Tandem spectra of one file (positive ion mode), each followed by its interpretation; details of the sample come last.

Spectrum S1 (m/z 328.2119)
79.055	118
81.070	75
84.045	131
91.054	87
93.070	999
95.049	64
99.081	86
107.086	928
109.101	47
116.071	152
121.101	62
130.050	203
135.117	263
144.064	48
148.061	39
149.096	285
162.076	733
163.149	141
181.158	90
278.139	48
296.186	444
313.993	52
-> Ion formula C17H30NO5+; adduct and structure open. tR 288 s.
Assigned peaks: m/z 296.186 C16H26NO4+; m/z 181.158 C12H21O+; m/z 163.149 C12H19+; m/z 162.076 C6H12NO4+; m/z 149.096 C10H13O+; m/z 135.117 C10H15+; m/z 121.101 C9H13+; m/z 116.071 C5H10NO2+; m/z 109.101 C8H13+; m/z 107.086 C8H11+; m/z 99.081 C6H11O+; m/z 95.049 C6H7O+; m/z 93.070 C7H9+; m/z 91.054 C7H7+; m/z 84.045 C4H6NO+; m/z 81.070 C6H9+; m/z 79.055 C6H7+

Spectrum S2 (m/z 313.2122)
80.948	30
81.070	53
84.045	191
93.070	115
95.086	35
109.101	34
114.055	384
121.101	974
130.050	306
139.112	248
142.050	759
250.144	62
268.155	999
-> Ion formula C16H29N2O4+; adduct and structure open. tR 292 s.
Assigned peaks: m/z 268.155 C14H22NO4+; m/z 250.144 C14H20NO3+; m/z 139.112 C9H15O+; m/z 121.101 C9H13+; m/z 114.055 C5H8NO2+; m/z 93.070 C7H9+; m/z 84.045 C4H6NO+; m/z 81.070 C6H9+

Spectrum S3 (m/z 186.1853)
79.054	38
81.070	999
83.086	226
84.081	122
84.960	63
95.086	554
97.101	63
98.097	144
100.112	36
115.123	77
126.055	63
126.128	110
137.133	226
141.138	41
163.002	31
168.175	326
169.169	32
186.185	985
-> Ion C11H24NO+, likely [M+H]+ of C11H23NO; structure open. tR 296 s.
Assigned peaks: m/z 186.185 precursor; m/z 168.175 C11H22N+; m/z 137.133 C10H17+; m/z 126.128 C8H16N+; m/z 98.097 C6H12N+; m/z 97.101 C7H13+; m/z 95.086 C7H11+; m/z 84.081 C5H10N+; m/z 83.086 C6H11+; m/z 81.070 C6H9+

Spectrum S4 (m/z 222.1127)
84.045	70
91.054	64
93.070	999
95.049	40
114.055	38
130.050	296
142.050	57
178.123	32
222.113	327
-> Ion formula C12H16NO3+; adduct and structure open. tR 296 s.
Assigned peaks: m/z 222.113 precursor; m/z 93.070 C7H9+; m/z 91.054 C7H7+; m/z 84.045 C4H6NO+

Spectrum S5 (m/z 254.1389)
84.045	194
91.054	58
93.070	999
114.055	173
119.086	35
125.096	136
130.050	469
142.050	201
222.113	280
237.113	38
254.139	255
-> Ion formula C13H20NO4+; adduct and structure open. tR 296 s.
Assigned peaks: m/z 254.139 precursor; m/z 222.113 C12H16NO3+; m/z 125.096 C8H13O+; m/z 114.055 C5H8NO2+; m/z 93.070 C7H9+; m/z 91.054 C7H7+; m/z 84.045 C4H6NO+

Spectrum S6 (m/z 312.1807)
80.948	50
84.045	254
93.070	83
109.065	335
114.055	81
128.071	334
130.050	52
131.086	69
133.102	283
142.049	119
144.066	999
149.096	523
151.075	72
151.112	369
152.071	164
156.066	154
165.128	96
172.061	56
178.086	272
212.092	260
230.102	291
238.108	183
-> Ion formula C16H26NO5+; adduct and structure open. tR 297 s.
Assigned peaks: m/z 238.108 C12H16NO4+; m/z 230.102 C10H16NO5+; m/z 212.092 C10H14NO4+; m/z 178.086 C10H12NO2+; m/z 172.061 C7H10NO4+; m/z 165.128 C11H17O+; m/z 156.066 C7H10NO3+; m/z 152.071 C8H10NO2+; m/z 151.112 C10H15O+; m/z 151.075 C9H11O2+; m/z 149.096 C10H13O+; m/z 144.066 C6H10NO3+; m/z 133.102 C10H13+; m/z 131.086 C10H11+; m/z 128.071 C6H10NO2+; m/z 114.055 C5H8NO2+; m/z 109.065 C7H9O+; m/z 93.070 C7H9+; m/z 84.045 C4H6NO+

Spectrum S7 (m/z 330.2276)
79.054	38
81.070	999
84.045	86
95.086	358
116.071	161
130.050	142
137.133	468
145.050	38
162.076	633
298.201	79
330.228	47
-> Ion C17H32NO5+, likely [M+H]+ of C17H31NO5; structure open. tR 302 s.
Assigned peaks: m/z 330.228 precursor; m/z 298.201 C16H28NO4+; m/z 162.076 C6H12NO4+; m/z 137.133 C10H17+; m/z 116.071 C5H10NO2+; m/z 95.086 C7H11+; m/z 84.045 C4H6NO+; m/z 81.070 C6H9+

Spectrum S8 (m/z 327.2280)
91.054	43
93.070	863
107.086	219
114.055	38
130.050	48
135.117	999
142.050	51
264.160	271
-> Ion C17H31N2O4+, likely [M+NH4]+ of C17H27NO4; structure open. tR 308 s.
Assigned peaks: m/z 264.160 C15H22NO3+; m/z 135.117 C10H15+; m/z 107.086 C8H11+; m/z 93.070 C7H9+; m/z 91.054 C7H7+

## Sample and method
Instrument: Q Exactive
Study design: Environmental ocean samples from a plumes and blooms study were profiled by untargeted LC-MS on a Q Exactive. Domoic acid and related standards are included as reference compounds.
Material: L-NGG
Method: Q Exactive LC-MS
Run type: standard
Study: 220420 PlumesBlooms EnvMetabOrbi
